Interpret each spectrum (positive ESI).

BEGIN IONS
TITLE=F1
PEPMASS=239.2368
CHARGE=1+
81.0726 34
83.0873 20 C6H11+
85.1008 21 C6H13+
95.0864 100 C7H11+
97.1017 24 C7H13+
109.1030 32 C8H13+
123.1185 16 C9H15+
163.0690 10
221.2255 11 C16H29+ (loss of H2O)
239.2355 26 precursor
END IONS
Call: The ion is C16H31O+. Likely class: Fatty Acyls. Elutes at 7.6 min.

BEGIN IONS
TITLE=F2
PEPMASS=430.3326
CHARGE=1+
105.0723 7
120.0510 9
120.0837 60
121.0854 11
149.1024 6
166.0862 100 C9H12NO2+
385.3283 7
395.3334 6
411.3453 6
412.3158 9
END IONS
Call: The ion is C27H44NO3+. Elutes at 7.7 min.

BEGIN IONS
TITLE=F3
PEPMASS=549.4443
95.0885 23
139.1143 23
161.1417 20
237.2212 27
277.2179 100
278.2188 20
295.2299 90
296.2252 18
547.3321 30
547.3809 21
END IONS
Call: Unknown. Elutes at 7.9 min.

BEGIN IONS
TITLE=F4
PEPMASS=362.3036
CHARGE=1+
97.0522 6
98.0602 100 C5H8NO+
106.0402 3
110.1018 4
163.0745 10 C10H11O2+
265.2553 10 C18H33O+ (loss of C5H7NO)
289.1548 4
360.2935 7
360.3230 5
360.3593 7
END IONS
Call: The ion is C23H40NO2+. Elutes at 8.5 min.

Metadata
Sample origin: Homo sapiens
Instrument: maXis
Run details: method: reverse phase C18, positive ESI, maXis II; clinical group: deceased; treatment: decomposition of donor body outdoors; extract: 80% methanol; material: skin swab
Data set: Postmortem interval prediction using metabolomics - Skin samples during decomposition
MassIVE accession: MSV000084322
